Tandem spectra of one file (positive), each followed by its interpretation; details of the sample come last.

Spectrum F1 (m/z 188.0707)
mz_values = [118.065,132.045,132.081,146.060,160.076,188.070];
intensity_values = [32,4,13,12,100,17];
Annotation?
The ion is C11H10NO2+. It comes off at 169 s.
Peak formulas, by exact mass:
118.065 C8H8N+ loss of C3H2O2
132.045 C8H6NO+ loss of C3H4O
132.081 C9H10N+ loss of C2O2
146.060 C9H8NO+ loss of C2H2O
160.076 C10H10NO+ loss of CO
188.070 C11H10NO2+ precursor

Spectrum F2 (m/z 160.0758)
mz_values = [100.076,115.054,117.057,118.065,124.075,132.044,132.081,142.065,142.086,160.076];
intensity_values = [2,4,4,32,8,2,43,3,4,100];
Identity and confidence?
The ion is C10H10NO+. It comes off at 170 s.
Peak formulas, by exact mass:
115.054 C9H7+ loss of CH3NO
118.065 C8H8N+ loss of C2H2O
132.044 C8H6NO+ loss of C2H4
132.081 C9H10N+ loss of CO
142.065 C10H8N+ loss of H2O
160.076 C10H10NO+ precursor

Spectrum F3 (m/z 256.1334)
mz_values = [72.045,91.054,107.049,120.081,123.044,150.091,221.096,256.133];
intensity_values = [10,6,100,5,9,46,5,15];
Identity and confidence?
C16H18NO2+; most likely C16H17NO2 as [M+H]+. No structure assigned. It comes off at 170 s.
Peak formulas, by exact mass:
72.045 C3H6NO+ loss of C13H12O
91.054 C7H7+ loss of C9H11NO2
107.049 C7H7O+ loss of C9H11NO
120.081 C8H10N+ loss of C8H8O2
123.044 C7H7O2+ loss of C9H11N
150.091 C9H12NO+ loss of C7H6O
221.096 C16H13O+ loss of H2O + NH3
256.133 C16H18NO2+ precursor
Candidates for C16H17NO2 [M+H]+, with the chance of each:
3-amino-4-(4-hydroxyphenyl)-1-phenylbutan-2-one, NC(Cc1ccc(O)cc1)C(=O)Cc1ccccc1: 0.20
3-amino-1-(4-hydroxyphenyl)-4-phenylbutan-2-one, NC(Cc1ccccc1)C(=O)Cc1ccc(O)cc1: 0.05
not listed: 0.75

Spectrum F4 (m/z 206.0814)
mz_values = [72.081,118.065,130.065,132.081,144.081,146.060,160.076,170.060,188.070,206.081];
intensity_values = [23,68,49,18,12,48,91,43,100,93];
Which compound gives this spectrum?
C11H11NO3, seen as [M+H]+. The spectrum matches Indolelactic acid, O=C(O)C(O)Cc1c[nH]c2ccccc12 (MSI level 2). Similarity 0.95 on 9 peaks. It comes off at 171 s.
Peak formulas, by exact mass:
118.065 C8H8N+ from *c1c[nH]c2ccccc12
130.065 C9H8N+ indolylmethyl (quinolinium)
132.081 C9H10N+ from *Cc1c[nH]c2ccccc12
144.081 C10H10N+ loss of CH2O3
146.060 C9H8NO+ loss of C2H4O2
160.076 C10H10NO+ loss of CH2O2
170.060 C11H8NO+ loss of 2 H2O
188.070 C11H10NO2+ loss of H2O
206.081 C11H12NO3+ precursor

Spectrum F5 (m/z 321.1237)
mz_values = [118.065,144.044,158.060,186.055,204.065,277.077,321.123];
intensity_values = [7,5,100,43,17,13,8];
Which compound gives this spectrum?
C19H17N2O3+; most likely C19H16N2O3 as [M+H]+. No structure assigned. It comes off at 172 s.
Peak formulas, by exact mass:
118.065 C8H8N+
144.044 C9H6NO+ loss of C10H11NO2
158.060 C10H8NO+ loss of C9H9NO2
186.055 C11H8NO2+ loss of C8H9NO
204.065 C11H10NO3+ loss of C8H7N
321.123 C19H17N2O3+ precursor

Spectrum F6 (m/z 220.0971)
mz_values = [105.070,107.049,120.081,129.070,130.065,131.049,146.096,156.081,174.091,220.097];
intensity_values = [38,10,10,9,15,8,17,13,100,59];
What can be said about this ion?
The ion is C12H14NO3+. It comes off at 172 s.
Peak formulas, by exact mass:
105.070 C8H9+ loss of C4H5NO3
107.049 C7H7O+ loss of C5H7NO2
120.081 C8H10N+ loss of C4H4O3
129.070 C10H9+ loss of C2H5NO3
130.065 C9H8N+ loss of C3H6O3
131.049 C9H7O+ loss of C3H7NO2
146.096 C10H12N+ loss of C2H2O3
156.081 C11H10N+ loss of CH2O2 + H2O
174.091 C11H12NO+ loss of CH2O2
220.097 C12H14NO3+ precursor

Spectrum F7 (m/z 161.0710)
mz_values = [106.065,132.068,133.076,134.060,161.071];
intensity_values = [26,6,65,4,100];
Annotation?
C9H9N2O+; most likely C9H8N2O as [M+H]+. No structure assigned. It comes off at 175 s.
Peak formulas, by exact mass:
106.065 C7H8N+ loss of C2HNO
133.076 C8H9N2+ loss of CO
134.060 C8H8NO+ loss of HCN
161.071 C9H9N2O+ precursor
Candidates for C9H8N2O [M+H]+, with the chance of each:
N-(1H-indol-3-yl)formamide, O=CNc1c[nH]c2ccccc12: 0.20
4-(1,3-oxazol-5-yl)aniline, Nc1ccc(-c2cnco2)cc1: 0.04
not listed: 0.76

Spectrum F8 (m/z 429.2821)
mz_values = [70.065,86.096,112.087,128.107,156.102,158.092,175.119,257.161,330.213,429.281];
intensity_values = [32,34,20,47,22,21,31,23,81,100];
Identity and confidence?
C19H37N6O5+; most likely C19H36N6O5 as [M+H]+. No structure assigned. It comes off at 176 s.
Peak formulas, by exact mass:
70.065 C4H8N+
86.096 C5H12N+
112.087 C5H10N3+
128.107 C7H14NO+
156.102 C8H14NO2+
158.092 C6H12N3O2+
175.119 C6H15N4O2+
257.161 C11H21N4O3+ loss of C8H16N2O2
330.213 C14H28N5O4+ loss of C5H9NO
429.281 C19H37N6O5+ precursor

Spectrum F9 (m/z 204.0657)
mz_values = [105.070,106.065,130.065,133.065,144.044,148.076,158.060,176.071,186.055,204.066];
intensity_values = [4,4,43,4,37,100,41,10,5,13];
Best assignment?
C11H10NO3+; most likely C11H9NO3 as [M+H]+. No structure assigned. It comes off at 177 s.
Peak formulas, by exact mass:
105.070 C8H9+ loss of C3HNO3
106.065 C7H8N+ loss of C4H2O3
130.065 C9H8N+ loss of C2H2O3
133.065 C9H9O+ loss of C2HNO2
144.044 C9H6NO+ loss of C2H4O2
148.076 C9H10NO+ loss of C2O2
158.060 C10H8NO+ loss of CH2O2
176.071 C10H10NO2+ loss of CO
186.055 C11H8NO2+ loss of H2O
204.066 C11H10NO3+ precursor
Candidates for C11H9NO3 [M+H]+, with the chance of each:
Indole-3-pyrubate, O=C(O)C(=O)Cc1c[nH]c2ccccc12: 0.18
not listed: 0.82

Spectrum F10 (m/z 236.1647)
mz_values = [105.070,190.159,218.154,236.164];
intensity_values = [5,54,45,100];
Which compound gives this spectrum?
C14H22NO2+; most likely C14H21NO2 as [M+H]+. No structure assigned. It comes off at 177 s.
Peak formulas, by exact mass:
105.070 C8H9+ loss of C6H13NO2
190.159 C13H20N+ loss of CH2O2
218.154 C14H20NO+ loss of H2O
236.164 C14H22NO2+ precursor

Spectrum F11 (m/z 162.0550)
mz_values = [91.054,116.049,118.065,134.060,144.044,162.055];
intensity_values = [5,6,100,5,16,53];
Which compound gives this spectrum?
[M+H]+ of Indole-3-carboxylic acid (C9H7NO2); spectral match. O=C(O)c1c[nH]c2ccccc12. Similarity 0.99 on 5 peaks. It comes off at 179 s.
Peak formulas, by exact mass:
91.054 C7H7+ loss of C2HNO2
116.049 C8H6N+ loss of CH2O2
118.065 C8H8N+ loss of CO2
134.060 C8H8NO+ loss of CO
144.044 C9H6NO+ loss of H2O
162.055 C9H8NO2+ precursor

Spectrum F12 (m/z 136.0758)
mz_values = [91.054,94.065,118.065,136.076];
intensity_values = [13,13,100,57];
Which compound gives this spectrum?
The ion is C8H10NO+. It comes off at 184 s.
Peak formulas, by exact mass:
91.054 C7H7+ loss of CH3NO
94.065 C6H8N+ loss of C2H2O
118.065 C8H8N+ loss of H2O
136.076 C8H10NO+ precursor

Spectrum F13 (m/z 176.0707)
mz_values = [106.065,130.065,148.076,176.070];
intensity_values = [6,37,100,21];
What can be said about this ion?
The ion is C10H10NO2+. It comes off at 184 s.
Peak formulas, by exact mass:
106.065 C7H8N+ loss of C3H2O2
130.065 C9H8N+ loss of CH2O2
148.076 C9H10NO+ loss of CO
176.070 C10H10NO2+ precursor
Candidates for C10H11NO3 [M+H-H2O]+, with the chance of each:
4-(2-aminophenyl)-4-oxobutanoic acid, Nc1ccccc1C(=O)CCC(=O)O: 0.31
4-Anilino-4-oxobutanoic acid, O=C(O)CCC(=O)Nc1ccccc1: 0.04
not listed: 0.65

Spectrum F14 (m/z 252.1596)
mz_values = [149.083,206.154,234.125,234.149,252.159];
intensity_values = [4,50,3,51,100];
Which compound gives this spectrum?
C14H22NO3+; most likely C14H21NO3 as [M+H]+. No structure assigned. It comes off at 185 s.
Peak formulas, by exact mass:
206.154 C13H20NO+ loss of CH2O2
234.149 C14H20NO2+ loss of H2O
252.159 C14H22NO3+ precursor
Candidates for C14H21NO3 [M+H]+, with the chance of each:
CC(C)CC(NCCc1ccc(O)cc1)C(=O)O: 0.10
8-(5-hydroxy-6-methyl-2-pyridinyl)octanoic acid, Cc1nc(CCCCCCCC(=O)O)ccc1O: 0.06
2-[(2-hydroxy-2-phenylethyl)amino]-4-methylpentanoic acid, CC(C)CC(NCC(O)c1ccccc1)C(=O)O: 0.05
not listed: 0.79

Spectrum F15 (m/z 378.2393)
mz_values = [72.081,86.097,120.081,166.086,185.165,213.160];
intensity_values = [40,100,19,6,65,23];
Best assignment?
C20H32N3O4+; most likely C20H31N3O4 as [M+H]+. No structure assigned. It comes off at 186 s.
Peak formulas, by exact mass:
72.081 C4H10N+
86.097 C5H12N+
120.081 C8H10N+
166.086 C9H12NO2+
185.165 C10H21N2O+ loss of C10H11NO3
213.160 C11H21N2O2+ loss of C9H11NO2
Candidates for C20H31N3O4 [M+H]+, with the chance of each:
Ile-Val-Phe, CCC(C)C(N)C(=O)NC(C(=O)NC(Cc1ccccc1)C(=O)O)C(C)C: 0.44
Leu-Val-Phe, CC(C)CC(N)C(=O)NC(C(=O)NC(Cc1ccccc1)C(=O)O)C(C)C: 0.04
Val-Ile-Phe, CCC(C)C(NC(=O)C(N)C(C)C)C(=O)NC(Cc1ccccc1)C(=O)O: 0.03
not listed: 0.49

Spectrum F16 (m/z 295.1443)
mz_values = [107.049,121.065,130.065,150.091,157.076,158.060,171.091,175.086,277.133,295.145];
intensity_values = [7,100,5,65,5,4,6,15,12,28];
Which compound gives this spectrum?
C18H19N2O2+; most likely C18H18N2O2 as [M+H]+. No structure assigned. It comes off at 186 s.
Peak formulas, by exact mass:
107.049 C7H7O+ loss of C11H12N2O
121.065 C8H9O+ loss of C10H10N2O
130.065 C9H8N+ loss of C9H11NO2
150.091 C9H12NO+ loss of C9H7NO
157.076 C10H9N2+ loss of C8H10O2
158.060 C10H8NO+ loss of C8H11NO
171.091 C11H11N2+ loss of C7H8O2
175.086 C10H11N2O+ loss of C8H8O
277.133 C18H17N2O+ loss of H2O
295.145 C18H19N2O2+ precursor
Candidates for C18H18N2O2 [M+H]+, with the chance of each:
O=C(CNCCc1ccc(O)cc1)c1c[nH]c2ccccc12 (in silico): 0.22
not listed: 0.78

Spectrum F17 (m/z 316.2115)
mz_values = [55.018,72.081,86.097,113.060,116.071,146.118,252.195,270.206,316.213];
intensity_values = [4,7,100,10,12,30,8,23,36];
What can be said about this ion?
C16H30NO5+; most likely C16H29NO5 as [M+H]+. No structure assigned. It comes off at 188 s.
Peak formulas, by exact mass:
55.018 C3H3O+
72.081 C4H10N+
86.097 C5H12N+
113.060 C6H9O2+
116.071 C5H10NO2+
146.118 C7H16NO2+ loss of C9H14O3
252.195 C15H26NO2+ loss of CH2O2 + H2O
270.206 C15H28NO3+ loss of CH2O2
316.213 C16H30NO5+ precursor
Candidates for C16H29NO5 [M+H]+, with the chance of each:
CC(C)CC(NC(=O)CCCCCCCCC(=O)O)C(=O)O (in silico): 0.09
CCC(C)C(NC(=O)CCCCCCCCC(=O)O)C(=O)O (in silico): 0.05
CCCCCCCC(=O)N(C(=O)CO)C(C(=O)O)C(C)CC (in silico): 0.03
not listed: 0.83

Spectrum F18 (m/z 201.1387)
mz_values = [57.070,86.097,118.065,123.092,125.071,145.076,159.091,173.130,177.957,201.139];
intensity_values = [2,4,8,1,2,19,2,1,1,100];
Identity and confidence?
The ion is C13H17N2+. It comes off at 190 s.
Peak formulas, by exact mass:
57.070 C4H9+ loss of C9H8N2
86.097 C5H12N+ loss of C8H5N
118.065 C8H8N+ loss of C5H9N
123.092 C7H11N2+ loss of C6H6
145.076 C9H9N2+ loss of C4H8
159.091 C10H11N2+ loss of C3H6
201.139 C13H17N2+ precursor
Candidates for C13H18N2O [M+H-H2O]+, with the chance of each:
3-(4-aminophenyl)-N-(2-methylpropyl)prop-2-enamide, CC(C)CNC(=O)C=Cc1ccc(N)cc1: 0.24
not listed: 0.76

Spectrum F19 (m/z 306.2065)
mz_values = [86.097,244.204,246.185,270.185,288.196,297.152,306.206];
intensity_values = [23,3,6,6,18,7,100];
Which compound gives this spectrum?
The ion is C18H28NO3+. It comes off at 191 s.
Peak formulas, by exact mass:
86.097 C5H12N+
246.185 C16H24NO+ loss of C2H4O2
270.185 C18H24NO+ loss of 2 H2O
288.196 C18H26NO2+ loss of H2O
306.206 C18H28NO3+ precursor

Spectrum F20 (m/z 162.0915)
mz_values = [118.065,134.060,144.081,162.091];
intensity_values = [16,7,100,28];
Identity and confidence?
C10H12NO+; most likely C10H11NO as [M+H]+. No structure assigned. Class: Indoles and derivatives. It comes off at 191 s.
Peak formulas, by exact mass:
118.065 C8H8N+ loss of C2H4O
134.060 C8H8NO+ loss of C2H4
144.081 C10H10N+ loss of H2O
162.091 C10H12NO+ precursor

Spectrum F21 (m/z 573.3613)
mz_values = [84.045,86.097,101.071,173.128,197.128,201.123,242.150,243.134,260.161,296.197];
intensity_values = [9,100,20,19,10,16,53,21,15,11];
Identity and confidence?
C26H49N6O8+; most likely C26H48N6O8 as [M+H]+. No structure assigned. It comes off at 192 s.
Peak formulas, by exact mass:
84.045 C4H6NO+
86.097 C5H12N+
101.071 C4H9N2O+
173.128 C8H17N2O2+
197.128 C10H17N2O2+
201.123 C9H17N2O3+
242.150 C11H20N3O3+
243.134 C11H19N2O4+
260.161 C11H22N3O4+
296.197 C15H26N3O3+

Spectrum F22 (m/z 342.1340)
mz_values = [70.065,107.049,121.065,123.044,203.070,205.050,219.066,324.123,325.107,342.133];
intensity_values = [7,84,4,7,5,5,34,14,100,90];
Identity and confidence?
The ion is C19H20NO5+. It comes off at 195 s.
Peak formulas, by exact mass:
70.065 C4H8N+
107.049 C7H7O+
121.065 C8H9O+
123.044 C7H7O2+
203.070 C12H11O3+ loss of C7H9NO2
205.050 C11H9O4+ loss of C8H11NO
219.066 C12H11O4+ loss of C7H9NO
324.123 C19H18NO4+ loss of H2O
325.107 C19H17O5+ loss of NH3
342.133 C19H20NO5+ precursor

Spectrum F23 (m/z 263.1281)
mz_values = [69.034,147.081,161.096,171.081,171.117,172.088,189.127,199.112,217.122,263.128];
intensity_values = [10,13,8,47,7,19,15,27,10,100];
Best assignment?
[M+H]+ of Austricine (C15H18O4); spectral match. CC1=CC(=O)C2=C(C)CC(O)C3C(C)C(=O)OC3C12 Could also be CC1=C2C(=O)CC(C)=C2C2OC(=O)C(C)C2C(O)C1. It comes off at 195 s.
Peak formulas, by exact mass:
69.034 C4H5O+ loss of C11H14O3
147.081 C10H11O+ loss of C5H8O3
161.096 C11H13O+ loss of C4H6O3
171.081 C12H11O+ loss of C3H8O3
171.117 C13H15+ loss of C2H4O4
172.088 C12H12O+•
189.127 C13H17O+ loss of C2H2O3
199.112 C14H15O+ loss of CH2O2 + H2O
217.122 C14H17O2+ loss of CH2O2
263.128 C15H19O4+ precursor

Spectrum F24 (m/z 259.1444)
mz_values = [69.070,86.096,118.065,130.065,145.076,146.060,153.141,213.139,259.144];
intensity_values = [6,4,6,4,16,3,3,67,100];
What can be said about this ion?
C15H19N2O2+; most likely C15H18N2O2 as [M+H]+. No structure assigned. It comes off at 196 s.
Peak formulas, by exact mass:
69.070 C5H9+ loss of C10H10N2O2
86.096 C5H12N+ loss of C10H7NO2
118.065 C8H8N+ loss of C7H11NO2
130.065 C9H8N+ loss of C6H11NO2
145.076 C9H9N2+ loss of C6H10O2
146.060 C9H8NO+ loss of C6H11NO
213.139 C14H17N2+ loss of CH2O2
259.144 C15H19N2O2+ precursor
Candidates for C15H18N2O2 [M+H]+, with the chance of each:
CCC(C)C(N=Cc1c[nH]c2ccccc12)C(=O)O (in silico): 0.14
2-(1H-indol-3-ylmethylideneamino)-4-methylpentanoic acid, CC(C)CC(N=Cc1c[nH]c2ccccc12)C(=O)O: 0.09
not listed: 0.77

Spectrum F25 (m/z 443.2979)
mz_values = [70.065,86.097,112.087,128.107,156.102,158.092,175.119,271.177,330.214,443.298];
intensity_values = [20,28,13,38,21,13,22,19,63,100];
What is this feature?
C20H39N6O5+; most likely C20H38N6O5 as [M+H]+. No structure assigned. It comes off at 201 s.
Peak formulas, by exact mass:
70.065 C4H8N+
86.097 C5H12N+
112.087 C5H10N3+
128.107 C7H14NO+
156.102 C8H14NO2+
158.092 C6H12N3O2+
175.119 C6H15N4O2+
271.177 C12H23N4O3+ loss of C8H16N2O2
330.214 C14H28N5O4+ loss of C6H11NO
443.298 C20H39N6O5+ precursor

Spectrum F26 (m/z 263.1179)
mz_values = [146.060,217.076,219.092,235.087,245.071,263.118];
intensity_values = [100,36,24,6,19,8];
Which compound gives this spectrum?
The ion is C17H15N2O+. It comes off at 201 s.
Peak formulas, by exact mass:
146.060 C9H8NO+ loss of C8H7N
217.076 C15H9N2+ loss of C2H6O
219.092 C15H11N2+ loss of C2H4O
235.087 C15H11N2O+ loss of C2H4
263.118 C17H15N2O+ precursor

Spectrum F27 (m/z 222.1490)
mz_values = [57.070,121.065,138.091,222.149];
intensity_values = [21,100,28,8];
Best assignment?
[M+H]+ of C5:0 Tyramine (C13H19NO2); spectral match. CCCCC(=O)NCCc1ccc(O)cc1. It comes off at 204 s.
Peak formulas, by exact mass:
57.070 C4H9+ from *CCCC
121.065 C8H9O+ from *CCc1ccc(O)cc1
138.091 C8H12NO+ from *NCCc1ccc(O)cc1
222.149 C13H20NO2+ precursor

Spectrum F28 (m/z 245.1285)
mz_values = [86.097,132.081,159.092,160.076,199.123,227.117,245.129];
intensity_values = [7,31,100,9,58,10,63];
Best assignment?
The ion is C14H17N2O2+. It comes off at 205 s.
Peak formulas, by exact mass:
86.097 C5H12N+ loss of C9H5NO2
132.081 C9H10N+ loss of C5H7NO2
159.092 C10H11N2+ loss of C4H6O2
160.076 C10H10NO+ loss of C4H7NO
199.123 C13H15N2+ loss of CH2O2
227.117 C14H15N2O+ loss of H2O
245.129 C14H17N2O2+ precursor
Candidates, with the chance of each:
CC=CC(=O)NCCc1c[nH]c2ccc(O)cc12 as [M+H]+ (in silico): 0.07
N-[2-(5-hydroxy-1H-indol-3-yl)ethyl]cyclopropanecarboxamide, O=C(NCCc1c[nH]c2ccc(O)cc12)C1CC1 as [M+H]+: 0.06
CCC(O)C(=O)NCCc1c[nH]c2ccc(O)cc12 as [M+H-H2O]+ (in silico): 0.03
not listed: 0.84

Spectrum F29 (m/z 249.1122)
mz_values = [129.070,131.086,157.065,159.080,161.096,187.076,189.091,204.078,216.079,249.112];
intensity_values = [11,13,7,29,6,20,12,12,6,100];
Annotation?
The ion is C14H17O4+. It comes off at 208 s.
Peak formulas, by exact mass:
129.070 C10H9+ loss of C4H8O4
131.086 C10H11+ loss of C4H6O4
157.065 C11H9O+ loss of C3H8O3
159.080 C11H11O+ loss of C3H6O3
161.096 C11H13O+ loss of C3H4O3
187.076 C12H11O2+ loss of C2H6O2
189.091 C12H13O2+ loss of C2H4O2
204.078 C12H12O3+•
216.079 C13H12O3+•
249.112 C14H17O4+ precursor

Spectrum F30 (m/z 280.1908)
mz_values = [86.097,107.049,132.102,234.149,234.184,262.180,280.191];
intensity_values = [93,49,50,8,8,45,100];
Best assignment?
The ion is C16H26NO3+. Class: Carboxylic acids and derivatives. It comes off at 209 s.
Peak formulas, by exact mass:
86.097 C5H12N+ loss of C11H14O3
107.049 C7H7O+ loss of C9H19NO2
132.102 C6H14NO2+ loss of C10H12O
234.149 C14H20NO2+ loss of C2H6O
234.184 C15H24NO+ loss of CH2O2
262.180 C16H24NO2+ loss of H2O
280.191 C16H26NO3+ precursor
Candidates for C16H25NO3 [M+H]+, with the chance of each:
CCC(C)C(NC(C)CCc1ccc(O)cc1)C(=O)O (in silico): 0.07
CC(C)CC(NC(C)CCc1ccc(O)cc1)C(=O)O: 0.07
2-[4-(4-hydroxyphenyl)butan-2-ylamino]hexanoic acid, CCCCC(NC(C)CCc1ccc(O)cc1)C(=O)O: 0.06
not listed: 0.80

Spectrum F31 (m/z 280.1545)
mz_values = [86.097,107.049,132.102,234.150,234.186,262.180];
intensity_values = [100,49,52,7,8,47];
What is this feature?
The ion is C15H22NO4+. It comes off at 210 s.
Peak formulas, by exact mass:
86.097 C5H12N+ loss of C10H10O4
107.049 C7H7O+ loss of C8H15NO3
132.102 C6H14NO2+ loss of C9H8O2
234.150 C14H20NO2+ loss of CH2O2

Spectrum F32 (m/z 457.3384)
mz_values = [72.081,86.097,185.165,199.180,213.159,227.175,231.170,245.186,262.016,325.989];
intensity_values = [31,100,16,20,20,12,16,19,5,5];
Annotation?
C23H45N4O5+; most likely C23H44N4O5 as [M+H]+. No structure assigned. It comes off at 210 s.
Peak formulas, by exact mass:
72.081 C4H10N+
86.097 C5H12N+
185.165 C10H21N2O+
199.180 C11H23N2O+
213.159 C11H21N2O2+
227.175 C12H23N2O2+
231.170 C11H23N2O3+
245.186 C12H25N2O3+

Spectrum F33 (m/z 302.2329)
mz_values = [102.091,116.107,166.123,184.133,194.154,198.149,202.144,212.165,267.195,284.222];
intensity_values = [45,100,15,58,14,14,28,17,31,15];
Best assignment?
The ion is C16H32NO4+. It comes off at 212 s.
Peak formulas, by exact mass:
102.091 C5H12NO+
116.107 C6H14NO+ loss of C10H18O3
166.123 C10H16NO+ loss of C6H16O3
184.133 C10H18NO2+ loss of C6H14O2
198.149 C11H20NO2+ loss of C5H12O2
202.144 C10H20NO3+ loss of C6H12O
212.165 C12H22NO2+ loss of C4H10O2
267.195 C16H27O3+ loss of H2O + NH3
284.222 C16H30NO3+ loss of H2O

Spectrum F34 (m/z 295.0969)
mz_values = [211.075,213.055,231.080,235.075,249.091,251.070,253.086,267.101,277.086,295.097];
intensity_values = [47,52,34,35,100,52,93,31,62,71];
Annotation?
The ion is C18H15O4+. It comes off at 213 s.
Peak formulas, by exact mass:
211.075 C14H11O2+ loss of C4H4O2
213.055 C13H9O3+ loss of C5H6O
231.080 C17H11O+ loss of CH2O2 + H2O
235.075 C16H11O2+ loss of C2H4O2
249.091 C17H13O2+ loss of CH2O2
251.070 C16H11O3+ loss of C2H4O
253.086 C16H13O3+ loss of C2H2O
267.101 C17H15O3+ loss of CO
277.086 C18H13O3+ loss of H2O
295.097 C18H15O4+ precursor

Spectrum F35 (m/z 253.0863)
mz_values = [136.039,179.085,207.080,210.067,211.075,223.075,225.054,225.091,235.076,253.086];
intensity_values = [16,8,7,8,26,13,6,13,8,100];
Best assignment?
The ion is C16H13O3+. It comes off at 213 s.
Peak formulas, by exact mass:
179.085 C14H11+ loss of C2H2O3
207.080 C15H11O+ loss of CH2O2
210.067 C14H10O2+•
211.075 C14H11O2+ loss of C2H2O
223.075 C15H11O2+ loss of CH2O
225.054 C14H9O3+ loss of C2H4
225.091 C15H13O2+ loss of CO
235.076 C16H11O2+ loss of H2O
253.086 C16H13O3+ precursor

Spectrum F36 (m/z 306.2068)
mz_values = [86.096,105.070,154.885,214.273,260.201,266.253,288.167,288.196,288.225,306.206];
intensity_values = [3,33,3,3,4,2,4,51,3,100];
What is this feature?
C18H28NO3+; most likely C18H27NO3 as [M+H]+. No structure assigned. It comes off at 214 s.
Peak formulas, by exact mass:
86.096 C5H12N+
105.070 C8H9+
260.201 C17H26NO+ loss of CH2O2
288.196 C18H26NO2+ loss of H2O
306.206 C18H28NO3+ precursor
Candidates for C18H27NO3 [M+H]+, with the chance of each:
COc1cc2c(cc1O)CCN1CC(CC(C)C)C(O)CC21: 0.11
CC(C)CC1CN2CCc3cc(O)c(CO)cc3C2CC1O: 0.04
not listed: 0.85

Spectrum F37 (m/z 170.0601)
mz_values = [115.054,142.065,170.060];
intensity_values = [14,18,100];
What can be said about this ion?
The ion is C11H8NO+. It comes off at 220 s.
Peak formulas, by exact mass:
115.054 C9H7+ loss of C2HNO
142.065 C10H8N+ loss of CO
170.060 C11H8NO+ precursor
Candidates, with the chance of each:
3-amino-2-naphthoic acid, Nc1cc2ccccc2cc1C(=O)O as [M+H-H2O]+: 0.26
8bH-indeno[1,2-c]pyrrol-3-one, O=C1N=CC2C1=Cc1ccccc12 as [M+H]+: 0.03
not listed: 0.71

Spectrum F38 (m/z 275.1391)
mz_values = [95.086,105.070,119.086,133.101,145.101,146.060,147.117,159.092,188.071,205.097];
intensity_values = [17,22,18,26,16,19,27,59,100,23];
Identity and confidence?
C15H19N2O3+; most likely C15H18N2O3 as [M+H]+. No structure assigned. Class: Carboxylic acids and derivatives. It comes off at 225 s.
Peak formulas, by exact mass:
95.086 C7H11+ loss of C8H8N2O3
105.070 C8H9+ loss of C7H10N2O3
119.086 C9H11+ loss of C6H8N2O3
133.101 C10H13+ loss of C5H6N2O3
145.101 C11H13+ loss of C4H6N2O3
146.060 C9H8NO+ loss of C6H11NO2
147.117 C11H15+ loss of C4H4N2O3
159.092 C10H11N2+ loss of C5H8O3
188.071 C11H10NO2+ loss of C4H9NO
205.097 C11H13N2O2+ loss of C4H6O
Candidates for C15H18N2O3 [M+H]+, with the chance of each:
C4:0 N-Acyl Tryptophan, CCCC(=O)NC(Cc1c[nH]c2ccccc12)C(=O)O (in silico): 0.12
3-(1H-indol-3-yl)-2-(2-methylpropanamido)propanoic acid, CC(C)C(=O)NC(Cc1c[nH]c2ccccc12)C(=O)O: 0.05
not listed: 0.83

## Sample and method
Source given for the study: environmental samples
MS platform: Q Exactive
Method: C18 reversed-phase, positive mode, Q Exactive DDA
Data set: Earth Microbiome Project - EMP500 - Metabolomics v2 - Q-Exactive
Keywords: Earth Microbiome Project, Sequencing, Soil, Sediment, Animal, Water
